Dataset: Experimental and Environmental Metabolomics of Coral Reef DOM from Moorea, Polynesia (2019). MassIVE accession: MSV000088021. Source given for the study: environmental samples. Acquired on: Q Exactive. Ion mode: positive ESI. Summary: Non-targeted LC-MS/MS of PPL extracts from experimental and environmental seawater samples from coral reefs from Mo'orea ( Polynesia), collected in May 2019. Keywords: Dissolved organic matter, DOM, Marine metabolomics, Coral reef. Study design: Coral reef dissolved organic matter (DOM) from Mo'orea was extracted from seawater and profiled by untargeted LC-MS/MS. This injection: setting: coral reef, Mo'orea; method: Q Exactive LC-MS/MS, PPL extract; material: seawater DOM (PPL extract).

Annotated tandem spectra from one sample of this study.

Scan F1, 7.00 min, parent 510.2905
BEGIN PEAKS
475.255/29 <C23H39O10+ (loss of H2O + NH3)>
403.197/37
385.186/38
329.160/7
275.149/14 <C13H23O6+>
203.091/24 <C9H15O5+>
201.112/83 <C10H17O4+>
185.081/24 <C9H13O4+>
183.102/21 <C10H15O3+>
147.065/53
129.055/91
111.044/100 <C6H7O2+>
101.060/45 <C5H9O2+>
83.049/16 <C5H7O+>
END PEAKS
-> C23H44NO11+; most likely C23H40O11 as [M+NH4]+. No structure assigned.

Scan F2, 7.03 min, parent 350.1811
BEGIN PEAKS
187.097/67 <C9H15O4+ (loss of C6H13NO4)>
173.081/100 <C8H13O4+ (loss of C7H15NO4)>
161.081/2
155.070/19 <C8H11O3+ (loss of C7H17NO5)>
143.070/5 <C7H11O3+>
129.055/4
115.075/3
115.039/5 <C5H7O3+>
111.044/13 <C6H7O2+>
101.060/8 <C5H9O2+>
83.049/3
END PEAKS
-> C15H28NO8+; most likely C15H24O8 as [M+NH4]+. No structure assigned.

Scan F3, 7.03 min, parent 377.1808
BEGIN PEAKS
359.170/9 <C17H27O8+ (loss of H2O)>
291.195/4
217.107/53 <C10H17O5+ (loss of C7H12O4)>
199.096/3
187.096/100 <C9H15O4+ (loss of C8H14O5)>
173.081/15 <C8H13O4+>
155.070/72 <C8H11O3+>
143.070/5 <C7H11O3+>
129.055/4
127.075/3
115.075/4 <C6H11O2+>
111.044/20 <C6H7O2+>
101.060/4
83.049/8 <C5H7O+>
END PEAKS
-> Composition C17H29O9+; not identified further.

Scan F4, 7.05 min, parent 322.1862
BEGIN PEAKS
273.133/40 <C13H21O6+ (loss of CH7NO)>
215.128/46 <C11H19O4+ (loss of C3H9NO3)>
201.076/13
183.102/8
161.081/92 <C7H13O4+ (loss of C7H15NO3)>
147.065/30
145.086/33 <C7H13O3+ (loss of C7H15NO4)>
143.070/83 <C7H11O3+ (loss of C7H17NO4)>
129.055/68
115.075/45 <C6H11O2+>
111.044/100 <C6H7O2+>
101.060/19 <C5H9O2+>
97.065/8 <C6H9O+>
83.049/14 <C5H7O+>
END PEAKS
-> C14H28NO7+; most likely C14H24O7 as [M+NH4]+. No structure assigned.

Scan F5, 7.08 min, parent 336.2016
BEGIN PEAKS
319.152/2
301.142/2
247.118/32 <C11H19O6+ (loss of C4H11NO)>
229.107/10
201.112/3
147.065/10
129.055/18
111.044/22 <C6H7O2+>
101.060/100 <C5H9O2+>
83.049/2
END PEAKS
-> C15H30NO7+; most likely C15H26O7 as [M+NH4]+. No structure assigned.
Ranked candidates for C15H26O7 [M+NH4]+: 5-[6-(4-hydroxybutoxy)-6-oxohexanoyl]oxypentanoic acid, O=C(O)CCCCOC(=O)CCCCC(=O)OCCCCO 0.21 | other 0.79

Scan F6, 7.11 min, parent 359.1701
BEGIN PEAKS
359.171/29 <C17H27O8+ (precursor)>
187.097/48 <C9H15O4+ (loss of C8H12O4)>
155.070/100 <C8H11O3+>
143.071/3
129.055/5
127.075/7 <C7H11O2+>
115.075/4
113.060/3
111.044/19 <C6H7O2+>
99.081/2
83.086/3
83.049/10 <C5H7O+>
END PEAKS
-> Ion formula probably C17H27O8+.

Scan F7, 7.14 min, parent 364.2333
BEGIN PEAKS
347.150/2
329.162/6
201.112/100 <C10H17O4+ (loss of C7H17NO3)>
183.102/13 <C10H15O3+ (loss of C7H19NO4)>
147.065/40
129.055/53
111.044/43 <C6H7O2+>
101.060/23 <C5H9O2+>
83.049/4 <C5H7O+>
END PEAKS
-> C17H34NO7+; most likely C17H30O7 as [M+NH4]+. No structure assigned.

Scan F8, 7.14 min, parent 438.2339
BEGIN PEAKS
421.186/10
403.201/26
389.185/9
217.107/46 <C10H17O5+>
201.112/8 <C10H17O4+>
187.097/100 <C9H15O4+>
173.081/30 <C8H13O4+>
161.081/22 <C7H13O4+>
155.070/77 <C8H11O3+>
143.070/20 <C7H11O3+>
129.055/20
115.075/14 <C6H11O2+>
111.044/40 <C6H7O2+>
83.049/10 <C5H7O+>
END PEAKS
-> C19H36NO10+; most likely C19H32O10 as [M+NH4]+. No structure assigned.

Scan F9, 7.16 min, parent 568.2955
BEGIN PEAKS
419.229/2
401.217/13 <C20H33O8+ (loss of C5H13NO5)>
347.170/7 <C16H27O8+>
329.160/26 <C16H25O7+>
311.150/3
219.123/3
201.112/100 <C10H17O4+>
183.102/14 <C10H15O3+>
147.065/39
129.055/51
111.044/37 <C6H7O2+>
101.060/16 <C5H9O2+>
83.049/4
END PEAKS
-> C25H46NO13+; most likely C25H42O13 as [M+NH4]+. No structure assigned.

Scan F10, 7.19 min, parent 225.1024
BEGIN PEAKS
225.102/42 <C14H13N2O+ (precursor)>
165.091/3
132.044/100 <C8H6NO+ (loss of C6H7N)>
109.101/4
106.065/19 <C7H8N+ (loss of C7H5NO)>
END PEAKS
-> Composition C14H13N2O+; not identified further.

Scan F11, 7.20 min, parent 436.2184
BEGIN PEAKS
401.200/4
383.186/3
329.160/14 <C16H25O7+ (loss of C3H9NO3)>
311.150/3
219.086/7 <C9H15O6+>
201.112/100 <C10H17O4+>
201.075/3
183.102/13 <C10H15O3+>
161.081/3
147.065/36
129.055/54
111.044/43 <C6H7O2+>
101.060/21 <C5H9O2+>
83.049/6 <C5H7O+>
END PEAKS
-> C19H34NO10+; most likely C19H30O10 as [M+NH4]+. No structure assigned.

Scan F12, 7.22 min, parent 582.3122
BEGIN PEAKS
401.217/15 <C20H33O8+ (loss of C6H15NO5)>
347.171/7 <C16H27O8+>
329.160/24 <C16H25O7+>
311.149/4 <C16H23O6+>
201.112/100 <C10H17O4+>
183.102/16 <C10H15O3+>
147.065/42
143.071/3
129.055/57
111.044/49 <C6H7O2+>
101.060/18 <C5H9O2+>
87.044/8 <C4H7O2+>
85.028/4
83.049/5 <C5H7O+>
END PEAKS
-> C26H48NO13+; most likely C26H44O13 as [M+NH4]+. No structure assigned.

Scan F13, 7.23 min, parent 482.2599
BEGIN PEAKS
433.207/13 <C20H33O10+ (loss of CH7NO)>
403.196/10 <C19H31O9+ (loss of C2H9NO2)>
261.133/21 <C12H21O6+>
249.133/24 <C11H21O6+>
217.107/100 <C10H17O5+>
187.096/95 <C9H15O4+>
173.081/47 <C8H13O4+>
161.081/26 <C7H13O4+>
155.070/92 <C8H11O3+>
143.070/38 <C7H11O3+>
129.055/14
115.075/21 <C6H11O2+>
111.044/62 <C6H7O2+>
83.049/11 <C5H7O+>
END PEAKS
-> C21H40NO11+; most likely C21H36O11 as [M+NH4]+. No structure assigned.

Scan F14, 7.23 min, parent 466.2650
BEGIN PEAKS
431.228/14 <C21H35O9+ (loss of H2O + NH3)>
345.155/16
217.107/33 <C10H17O5+>
201.112/20 <C10H17O4+>
199.097/59 <C10H15O4+>
161.081/23 <C7H13O4+>
159.065/15 <C7H11O4+>
147.065/32
145.050/100 <C6H9O4+>
143.070/21 <C7H11O3+>
129.055/52
115.075/12 <C6H11O2+>
111.044/67 <C6H7O2+>
101.060/27 <C5H9O2+>
END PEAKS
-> C21H40NO10+; most likely C21H36O10 as [M+NH4]+. No structure assigned.

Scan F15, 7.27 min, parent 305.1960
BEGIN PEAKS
287.165/19
215.128/91 <C11H19O4+ (loss of C4H10O2)>
183.102/16
161.081/100 <C7H13O4+ (loss of C8H16O2)>
145.122/20 <C8H17O2+ (loss of C7H12O4)>
145.101/43 <C11H13+ (loss of C4H16O6)>
143.070/81 <C7H11O3+ (loss of C8H18O3)>
129.055/45
119.070/27 <C5H11O3+ (loss of C10H18O3)>
115.075/44 <C6H11O2+ (loss of C9H18O4)>
111.044/89 <C6H7O2+ (loss of C9H22O4)>
101.060/58 <C5H9O2+>
87.044/21 <C4H7O2+>
83.049/42 <C5H7O+>
END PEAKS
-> C15H29O6+; most likely C15H28O6 as [M+H]+. No structure assigned.

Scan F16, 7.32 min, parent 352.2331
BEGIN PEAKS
335.148/6
317.175/5
317.138/5
201.112/22
187.097/100 <C9H15O4+ (loss of C7H19NO3)>
161.081/36 <C7H13O4+ (loss of C9H21NO3)>
147.065/8
143.070/30 <C7H11O3+>
131.107/23 <C7H15O2+>
129.055/21
115.075/8 <C6H11O2+>
111.044/42 <C6H7O2+>
101.060/16 <C5H9O2+>
83.049/6 <C5H7O+>
END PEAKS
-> C16H34NO7+; most likely C16H30O7 as [M+NH4]+. No structure assigned.

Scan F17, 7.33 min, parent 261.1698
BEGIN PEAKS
229.144/6 <C12H21O4+ (loss of CH4O)>
211.133/10 <C12H19O3+ (loss of CH6O2)>
161.081/86 <C7H13O4+ (loss of C6H12O)>
147.065/16
143.070/84 <C7H11O3+ (loss of C6H14O2)>
141.091/5 <C8H13O2+ (loss of C5H12O3)>
129.055/55
115.075/64 <C6H11O2+ (loss of C7H14O3)>
111.044/100 <C6H7O2+ (loss of C7H18O3)>
101.096/10 <C6H13O+ (loss of C7H12O4)>
101.060/16 <C5H9O2+ (loss of C8H16O3)>
97.065/11 <C6H9O+ (loss of C7H16O4)>
83.086/50 <C6H11+ (loss of C7H14O5)>
83.049/18 <C5H7O+ (loss of C8H18O4)>
END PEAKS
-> C13H25O5+; most likely C13H24O5 as [M+H]+. No structure assigned.
Ranked candidates for C13H24O5 [M+H]+: 6-O-(6-hydroxyhexyl) 1-O-methyl hexanedioate, COC(=O)CCCCC(=O)OCCCCCCO 0.45 | O=C(O)CCCCCC(=O)OCCCCCCO (in silico) 0.06 | other 0.49

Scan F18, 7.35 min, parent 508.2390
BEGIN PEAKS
473.202/3
345.155/31 <C16H25O8+ (loss of C6H13NO4)>
217.107/8 <C10H17O5+>
173.081/100 <C8H13O4+>
155.070/22 <C8H11O3+>
129.055/3
111.044/7 <C6H7O2+>
101.060/2
99.044/3
83.049/2
END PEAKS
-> C22H38NO12+; most likely C22H34O12 as [M+NH4]+. No structure assigned.
Ranked candidates for C22H34O12 [M+NH4]+: O=C(O)CCCCC(=O)OCCOC(=O)CCCCC(=O)OCCOC(=O)CCCCC(=O)O (in silico) 0.19 | bis[2-[2-(4-oxobutanoyloxy)ethoxy]ethyl] hexanedioate, O=CCCC(=O)OCCOCCOC(=O)CCCCC(=O)OCCOCCOC(=O)CCC=O 0.03 | other 0.78

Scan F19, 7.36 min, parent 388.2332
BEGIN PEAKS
370.223/6 <C19H32NO6+ (loss of H2O)>
329.233/4 <C18H33O5+ (loss of CHNO2)>
243.159/5 <C13H23O4+ (loss of C6H11NO3)>
189.112/5 <C9H17O4+ (loss of C10H17NO3)>
171.102/4 <C9H15O3+>
170.118/45 <C9H16NO2+>
153.091/8 <C9H13O2+>
135.081/5 <C9H11O+>
128.071/8 <C6H10NO2+>
125.096/7 <C8H13O+>
111.044/5 <C6H7O2+>
107.086/6 <C8H11+>
99.044/100 <C5H7O2+>
85.029/8 <C4H5O2+>
END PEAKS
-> C19H34NO7+; most likely C19H33NO7 as [M+H]+. No structure assigned.

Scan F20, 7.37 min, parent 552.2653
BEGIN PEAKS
517.228/8 <C24H37O12+ (loss of H2O + NH3)>
389.180/10 <C18H29O9+ (loss of C6H13NO4)>
345.154/31 <C16H25O8+>
217.107/45 <C10H17O5+>
199.096/3
173.081/100 <C8H13O4+>
155.070/49 <C8H11O3+>
129.054/2
111.044/13 <C6H7O2+>
101.060/3
83.049/4
END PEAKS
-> C24H42NO13+; most likely C24H38O13 as [M+NH4]+. No structure assigned. Class: Carboxylic acids and derivatives.
Ranked candidates for C24H38O13 [M+NH4]+: O=C(O)CCCCC(=O)OCCOC(=O)CCCCC(=O)OCCOC(=O)CCCCC(=O)OCCO (in silico) 0.08 | O=C(O)CCCCC(=O)OCCOCCOC(=O)CCCCC(=O)OCCOC(=O)CCCCC(=O)O (in silico) 0.03 | other 0.89
